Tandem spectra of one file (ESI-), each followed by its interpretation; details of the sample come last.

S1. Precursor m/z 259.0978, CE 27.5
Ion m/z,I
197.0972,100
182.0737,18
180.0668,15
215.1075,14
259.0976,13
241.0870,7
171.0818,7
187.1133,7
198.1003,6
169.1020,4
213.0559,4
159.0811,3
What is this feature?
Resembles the [M-H]- spectrum of Blennin B (CC1=C2CC(C)(C)CC2C(O)C2=C(C1)C(=O)OC2O, m/z 263.1289); the precursor differs by -H4. Formula C15H16O4, [M-H]-. Most simply four fewer hydrogens (two more double bonds or rings), position undetermined. The scaffold is a hypothesis.
Fragment ions: 259.0976 C15H15O4- (precursor); 241.0870 C15H13O3- loss of H2O; 215.1075 C14H15O2- loss of CO2; 197.0972 C14H13O- loss of CH2O3; 187.1133 C13H15O- loss of C2O3; 182.0737 C13H10O-•; 171.0818 C12H11O- loss of C3H4O3; 169.1020 C13H13- loss of C2H2O4; 159.0811 C11H11O-

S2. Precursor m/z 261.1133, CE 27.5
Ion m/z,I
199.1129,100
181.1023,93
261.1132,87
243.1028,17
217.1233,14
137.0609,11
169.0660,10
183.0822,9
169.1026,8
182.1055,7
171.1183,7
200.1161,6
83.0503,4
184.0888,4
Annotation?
Ion formula C15H17O4-; adduct and structure open.
Fragment ions: 261.1132 C15H17O4- (precursor); 243.1028 C15H15O3- loss of H2O; 217.1233 C14H17O2- loss of CO2; 199.1129 C14H15O- loss of CH2O3; 183.0822 C13H11O- loss of C2H6O3; 181.1023 C14H13- loss of CH4O4; 171.1183 C13H15- loss of C2H2O4; 169.1026 C13H13- loss of C2H4O4; 169.0660 C12H9O- loss of C3H8O3; 137.0609 C8H9O2-

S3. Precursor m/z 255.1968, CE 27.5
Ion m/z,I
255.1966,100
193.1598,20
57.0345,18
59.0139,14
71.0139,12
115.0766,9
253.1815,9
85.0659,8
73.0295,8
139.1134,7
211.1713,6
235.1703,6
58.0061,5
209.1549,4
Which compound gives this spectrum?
Ion formula C15H27O3-; adduct and structure open.
Fragment ions: 255.1966 C15H27O3- (precursor); 211.1713 C13H23O2- loss of C2H4O; 209.1549 C13H21O2- loss of C2H6O; 193.1598 C13H21O- loss of C2H6O2; 139.1134 C9H15O-; 115.0766 C6H11O2-; 85.0659 C5H9O-; 73.0295 C3H5O2-; 71.0139 C3H3O2-; 59.0139 C2H3O2-; 57.0345 C3H5O-

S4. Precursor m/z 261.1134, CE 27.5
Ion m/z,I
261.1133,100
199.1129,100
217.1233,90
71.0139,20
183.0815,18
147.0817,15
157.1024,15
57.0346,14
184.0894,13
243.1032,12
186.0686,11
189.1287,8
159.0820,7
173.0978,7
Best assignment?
Ion formula C15H17O4-; adduct and structure open.
Fragment ions: 261.1133 C15H17O4- (precursor); 243.1032 C15H15O3- loss of H2O; 217.1233 C14H17O2- loss of CO2; 199.1129 C14H15O- loss of CH2O3; 189.1287 C13H17O- loss of C2O3; 186.0686 C12H10O2-•; 184.0894 C13H12O-•; 183.0815 C13H11O- loss of C2H6O3; 173.0978 C12H13O- loss of C3H4O3; 159.0820 C11H11O-; 157.1024 C12H13-; 147.0817 C10H11O-; 71.0139 C3H3O2-; 57.0346 C3H5O-

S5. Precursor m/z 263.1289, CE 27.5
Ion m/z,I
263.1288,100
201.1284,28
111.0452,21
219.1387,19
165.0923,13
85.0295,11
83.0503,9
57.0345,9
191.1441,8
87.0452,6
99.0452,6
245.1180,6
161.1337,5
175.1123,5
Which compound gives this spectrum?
Ion formula C15H19O4-; adduct and structure open. Class: Prenol lipids.
Fragment ions: 263.1288 C15H19O4- (precursor); 245.1180 C15H17O3- loss of H2O; 219.1387 C14H19O2- loss of CO2; 201.1284 C14H17O- loss of CH2O3; 191.1441 C13H19O- loss of C2O3; 175.1123 C12H15O- loss of C3H4O3; 165.0923 C10H13O2- loss of C5H6O2; 161.1337 C12H17-; 111.0452 C6H7O2-; 99.0452 C5H7O2-; 87.0452 C4H7O2-; 85.0295 C4H5O2-; 83.0503 C5H7O-; 57.0345 C3H5O-

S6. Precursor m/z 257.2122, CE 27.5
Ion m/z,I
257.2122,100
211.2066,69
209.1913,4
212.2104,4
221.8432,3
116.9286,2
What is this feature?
Ion formula C15H29O3-; adduct and structure open.
Fragment ions: 257.2122 C15H29O3- (precursor); 211.2066 C14H27O- loss of CH2O2; 209.1913 C14H25O- loss of CH4O2

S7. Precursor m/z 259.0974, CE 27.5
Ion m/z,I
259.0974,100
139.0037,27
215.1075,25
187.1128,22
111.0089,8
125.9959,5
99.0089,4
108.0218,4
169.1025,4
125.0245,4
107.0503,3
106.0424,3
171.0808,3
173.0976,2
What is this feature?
Ion formula C15H15O4-; adduct and structure open.
Fragment ions: 259.0974 C15H15O4- (precursor); 215.1075 C14H15O2- loss of CO2; 187.1128 C13H15O- loss of C2O3; 173.0976 C12H13O- loss of C3H2O3; 169.1025 C13H13- loss of C2H2O4; 125.0245 C6H5O3-; 111.0089 C5H3O3-; 108.0218 C6H4O2-•; 107.0503 C7H7O-; 106.0424 C7H6O-•; 99.0089 C4H3O3-

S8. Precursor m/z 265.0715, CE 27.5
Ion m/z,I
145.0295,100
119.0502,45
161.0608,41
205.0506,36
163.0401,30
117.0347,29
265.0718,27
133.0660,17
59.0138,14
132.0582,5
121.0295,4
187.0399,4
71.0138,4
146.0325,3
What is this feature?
Ion formula C13H13O6-; adduct and structure open. Class: Cinnamic acids and derivatives.
Fragment ions: 265.0718 C13H13O6- (precursor); 205.0506 C11H9O4- loss of C2H4O2; 163.0401 C9H7O3-; 161.0608 C10H9O2-; 145.0295 C9H5O2-; 133.0660 C9H9O-; 119.0502 C8H7O-; 117.0347 C8H5O-; 59.0138 C2H3O2-

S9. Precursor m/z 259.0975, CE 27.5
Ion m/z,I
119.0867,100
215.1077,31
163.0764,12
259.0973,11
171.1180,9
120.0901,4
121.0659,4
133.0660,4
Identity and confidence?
Ion formula C15H15O4-; adduct and structure open.
Fragment ions: 259.0973 C15H15O4- (precursor); 215.1077 C14H15O2- loss of CO2; 171.1180 C13H15- loss of C2O4; 163.0764 C10H11O2- loss of C5H4O2; 119.0867 C9H11-

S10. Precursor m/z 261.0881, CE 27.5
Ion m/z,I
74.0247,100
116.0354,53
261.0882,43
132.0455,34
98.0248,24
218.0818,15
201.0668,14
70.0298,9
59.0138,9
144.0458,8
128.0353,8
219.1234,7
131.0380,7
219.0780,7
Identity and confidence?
Ion formula C13H13N2O4-; adduct and structure open.
Fragment ions: 261.0882 C13H13N2O4- (precursor); 219.0780 C11H11N2O3- loss of C2H2O; 201.0668 C11H9N2O2- loss of C2H4O2; 144.0458 C9H6NO-; 132.0455 C8H6NO-; 128.0353 C5H6NO3-; 116.0354 C4H6NO3-; 98.0248 C4H4NO2-; 74.0247 C2H4NO2-; 70.0298 C3H4NO-; 59.0138 C2H3O2-

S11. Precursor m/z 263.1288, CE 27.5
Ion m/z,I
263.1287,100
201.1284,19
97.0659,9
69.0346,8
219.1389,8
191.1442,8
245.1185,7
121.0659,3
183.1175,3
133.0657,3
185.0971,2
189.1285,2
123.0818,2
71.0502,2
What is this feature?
Ion formula C15H19O4-; adduct and structure open. Class: Prenol lipids.
Fragment ions: 263.1287 C15H19O4- (precursor); 245.1185 C15H17O3- loss of H2O; 219.1389 C14H19O2- loss of CO2; 201.1284 C14H17O- loss of CH2O3; 191.1442 C13H19O- loss of C2O3; 189.1285 C13H17O- loss of C2H2O3; 185.0971 C13H13O- loss of C2H6O3; 183.1175 C14H15- loss of CH4O4; 133.0657 C9H9O-; 123.0818 C8H11O-; 121.0659 C8H9O-; 97.0659 C6H9O-; 71.0502 C4H7O-; 69.0346 C4H5O-

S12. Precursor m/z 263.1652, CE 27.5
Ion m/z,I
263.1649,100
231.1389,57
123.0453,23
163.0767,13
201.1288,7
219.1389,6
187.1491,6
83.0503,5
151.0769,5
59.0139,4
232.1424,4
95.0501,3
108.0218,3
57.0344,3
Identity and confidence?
C16H23O3-; most likely C16H24O3 as [M-H]-. No structure assigned.
Fragment ions: 263.1649 C16H23O3- (precursor); 231.1389 C15H19O2- loss of CH4O; 219.1389 C14H19O2- loss of C2H4O; 201.1288 C14H17O- loss of C2H6O2; 187.1491 C14H19- loss of C2H4O3; 163.0767 C10H11O2-; 151.0769 C9H11O2-; 123.0453 C7H7O2-; 95.0501 C6H7O-; 83.0503 C5H7O-; 59.0139 C2H3O2-; 57.0344 C3H5O-

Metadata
Species named by the depositors: Laurus nobilis
Instrument: Q Exactive
Data set: Reference metabolome of Laurus nobilis, several tissues, redundant spectra removed
